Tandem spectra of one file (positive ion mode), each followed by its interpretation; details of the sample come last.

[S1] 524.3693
strong (>30%): 184.0733 104.1070 [C5H14NO+]
medium (5-30%): 524.3694 [C26H55NO7P+ (precursor)] 86.0965 [C5H12N+] 125.0000 [C2H6O4P+] 506.3604 [C26H53NO6P+ (H2O lost)]
Annotation: [M+H]+ of LPC 18:0, C26H54NO7P (rule-based lipid annotation). Branching and the place of the chain on the backbone are not determined. Retention time: 324 s.

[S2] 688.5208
strong (>30%): 89.0597 [C4H9O2+] 133.0858 [C6H13O3+]
medium (5-30%): 177.1120 [C8H17O4+] 503.3056 [C22H47O12+] 87.0440 [C4H7O2+] 221.1384 [C10H21O5+]
weak (<5%): 131.0700 [C6H11O3+]
Annotation: Level 3: related to the [M+NH4]+ ion of Polidocanol, CCCCCCCCCCCCOCCOCCOCCOCCOCCOCCOCCOCCOCCO, with +C4H8O2 (+88.0524 Da). (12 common, 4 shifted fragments) Formula C34H70O12, [M+NH4]+. The formula is firmer than the structure. Retention time: 313 s.

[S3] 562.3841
strong (>30%): 104.1070 [C5H14NO+] 503.3107 [C24H49NaO7P+ (C3H9N lost)]
medium (5-30%): 562.3841 [C27H58NNaO7P+ (precursor)] 86.0965 [C5H12N+] 459.2846 [C22H45NaO6P+]
Annotation: C27H58NNaO7P+; most likely C27H58NO7P as [M+Na]+. No structure assigned. Likely class: Glycerophospholipids. Retention time: 325 s.

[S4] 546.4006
strong (>30%): 89.0598 133.0859 291.2318 [C19H31O2+] 121.0648 [C8H9O+]
medium (5-30%): 247.2057 [C17H27O+] 403.2327 [C20H35O8+] 529.3735 [C29H53O8+ (NH3 lost)] 165.0911 [C10H13O2+] 177.1123 85.1013 [C6H13+] 209.1173 [C12H17O3+] 87.0441 [C4H7O2+] 147.0805 [C10H11O+] 335.2585 104.1071 163.1122 [C11H15O+]
weak (<5%): 315.1798 [C16H27O6+]
Annotation: Composition C29H56NO8+; not identified further. Likely class: Benzene and substituted derivatives. Retention time: 327 s.

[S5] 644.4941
strong (>30%): 89.0598 [C4H9O2+] 133.0859 [C6H13O3+]
medium (5-30%): 459.2800 [C20H43O11+] 177.1121 [C8H17O4+] 87.0442 [C4H7O2+]
Annotation: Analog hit: Polidocanol | CCCCCCCCCCCCOCCOCCOCCOCCOCCOCCOCCOCCOCCO | [M+NH4]+ | delta +44.0262 | +C2H4O. (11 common, 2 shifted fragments) Ion C32H70NO11+, neutral C32H66O11. The formula is firmer than the structure. Retention time: 315 s.

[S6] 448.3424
strong (>30%): 448.3421 [C27H46NO4+ (precursor)] 85.0285 [C4H5O2+]
medium (5-30%): 81.0700 [C6H9+] 95.0855 [C7H11+] 109.1012 [C8H13+] 93.0698 [C7H9+] 79.0544 [C6H7+] 121.1009 107.0856 [C8H11+] 135.1162 [C10H15+] 184.0734
weak (<5%): 137.1320 144.1005 133.1016 [C10H13+]
Annotation: C27H45NO4, [M+H]+: CAR 20:4 or an isomer (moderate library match). The chain is known only by its carbons and double bonds. Class: acylcarnitine. Retention time: 298 s.

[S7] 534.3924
strong (>30%): 104.1070 [C5H14NO+]
medium (5-30%): 534.3929 [C28H57NO6P+ (precursor)] 184.0733 86.0965 [C5H12N+] 447.2856 [C23H44O6P+ (C5H13N lost)] 125.0000 [C2H6O4P+] 429.2745
Annotation: Composition C28H57NO6P+; not identified further. Likely class: Glycerophospholipids. Retention time: 328 s.

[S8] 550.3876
strong (>30%): 184.0733 104.1070 [C5H14NO+] 550.3864 [C28H57NO7P+ (precursor)]
medium (5-30%): 86.0965 [C5H12N+] 532.3752 [C28H55NO6P+ (H2O lost)] 124.9998 [C2H6O4P+]
Annotation: lysophosphatidylcholine; LPC 20:1; C28H56NO7P; [M+H]+. The chain is known only by its carbons and double bonds. Retention time: 316 s.

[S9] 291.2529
strong (>30%): 89.0597 85.1013 [C6H13+]
medium (5-30%): 151.0965 [C6H15O4+] 133.0859
Annotation: C16H35O4+; most likely C16H34O4 as [M+H]+. No structure assigned. Likely class: Organooxygen compounds. Retention time: 301 s.
Structure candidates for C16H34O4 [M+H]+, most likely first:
  2-[2-(2-decoxyethoxy)ethoxy]ethanol, CCCCCCCCCCOCCOCCOCCO, p=0.30
  2-[2-[2-(8-methylnonoxy)ethoxy]ethoxy]ethanol, CC(C)CCCCCCCOCCOCCOCCO, p=0.16
  2-[2-[2-(7-methylnonoxy)ethoxy]ethoxy]ethanol, CCC(C)CCCCCCOCCOCCOCCO, p=0.06
  2-[2-[2-(3-methylnonoxy)ethoxy]ethoxy]ethanol, CCCCCCC(C)CCOCCOCCOCCO, p=0.06
  other, p=0.42

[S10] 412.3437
strong (>30%): 412.3420 [C24H46NO4+ (precursor)] 85.0285 [C4H5O2+]
medium (5-30%): 83.0858 [C6H11+] 97.1010 [C7H13+] 353.2703 [C21H37O4+ (C3H9N lost)] 111.1166 [C8H15+] 89.0595 209.2267 [C15H29+]
weak (<5%): 95.0856 [C7H11+] 133.0860 353.9430 261.2631 80.0548
Annotation: Composition C24H46NO4+; not identified further. Likely class: Fatty Acyls. Retention time: 305 s.

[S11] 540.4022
strong (>30%): 104.1070 [C5H14NO+]
medium (5-30%): 540.4022 [C27H59NO7P+ (precursor)] 184.0733 86.0965 [C5H12N+] 124.9998 [C2H6O4P+]
Annotation: Composition C27H59NO7P+; not identified further. Likely class: Glycerophospholipids. Retention time: 324 s.

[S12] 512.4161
strong (>30%): 89.0598 [C4H9O2+] 133.0859 [C6H13O3+] 327.2015 [C14H31O8+]
medium (5-30%): 177.1122 [C8H17O4+] 140.0681
weak (<5%): 283.1755 [C12H27O7+]
Annotation: C26H58NO8+; most likely C26H54O8 as [M+NH4]+. No structure assigned. Likely class: Organooxygen compounds. Retention time: 318 s.
Structure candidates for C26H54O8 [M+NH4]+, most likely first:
  Dodecylheptaglycol, CCCCCCCCCCCCOCCOCCOCCOCCOCCOCCOCCO, p=0.30
  CCCCCCCCCCC(C)OCCOCCOCCOCCOCCOCCOCCO (in silico), p=0.05
  other, p=0.65

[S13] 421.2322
strong (>30%): 421.2323 [C18H39NaO7P+ (precursor)]
medium (5-30%): 146.9816 [C2H5NaO4P+] 321.1437 [C12H27NaO6P+] 221.0550 [C6H15NaO5P+] 203.0441 [C6H13NaO4P+]
weak (<5%): 141.0886 [C6H14NaO2+] 321.1819
Annotation: C18H39NaO7P+; most likely C18H39O7P as [M+Na]+. No structure assigned. Likely class: Organic phosphoric acids and derivatives. Retention time: 313 s.
Structure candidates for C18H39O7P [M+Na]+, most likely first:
  Tri(butoxyethyl)phosphate, CCCCOCCOP(=O)(OCCOCCCC)OCCOCCCC, p=0.17
  other, p=0.83

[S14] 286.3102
strong (>30%): 286.3103 [C18H40NO+ (precursor)] 268.2990 [C18H38N+ (H2O lost)]
medium (5-30%): 85.1011 [C6H13+] 251.2000 83.0857 [C6H11+] 97.1013 [C7H13+]
weak (<5%): 226.2164 269.2110 124.9271 281.2528
Annotation: C18H40NO+; most likely C18H39NO as [M+H]+. No structure assigned. Retention time: 306 s.

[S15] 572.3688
strong (>30%): 104.1070 [C5H14NO+] 513.2954 [C25H47NaO7P+ (C3H9N lost)]
medium (5-30%): 572.3691 [C28H56NNaO7P+ (precursor)] 86.0965 [C5H12N+] 146.9816 [C2H5NaO4P+] 367.3213 [C23H43O3+]
Annotation: C28H56NNaO7P+; most likely C28H56NO7P as [M+Na]+. No structure assigned. Likely class: Glycerophospholipids. Retention time: 317 s.

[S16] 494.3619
strong (>30%): 104.1069 [C5H14NO+]
medium (5-30%): 494.3601 [C25H53NO6P+ (precursor)] 184.0732 86.0965 [C5H12N+] 124.9997 [C2H6O4P+] 339.2897 [C21H39O3+]
Annotation: Lipid LPC O-17:1 (C25H52NO6P, [M+H]+); chains and positions are not fixed. Retention time: 296 s.

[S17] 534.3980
strong (>30%): 104.1070 [C5H14NO+]
medium (5-30%): 534.3940 [C26H57NNaO8+ (precursor)] 184.0733 86.0965 [C5H12N+] 124.9999
Annotation: Composition C26H57NNaO8+; not identified further. This ion alone may not settle the call. Retention time: 320 s.

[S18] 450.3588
strong (>30%): 450.3572 [C27H48NO4+ (precursor)] 81.0700 [C6H9+] 85.0285 [C4H5O2+]
medium (5-30%): 95.0855 [C7H11+] 109.1011 [C8H13+] 137.1322 [C10H17+] 123.1164 [C9H15+] 144.1017 [C7H14NO2+]
weak (<5%): 241.1435 [C13H21O4+] 107.0851 [C8H11+] 184.0728 244.8732 218.0363 83.0855 [C6H11+] 343.0898 236.7892 84.9149
Annotation: Composition C27H48NO4+; not identified further. Likely class: Prenol lipids. Retention time: 305 s.

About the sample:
Source: Tunicata
Instrument: 6545 Q-TOF LC/MS
Preparation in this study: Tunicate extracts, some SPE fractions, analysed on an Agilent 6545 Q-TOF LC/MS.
Method: Agilent 6545 Q-TOF LC/MS
Material: tunicate
Title: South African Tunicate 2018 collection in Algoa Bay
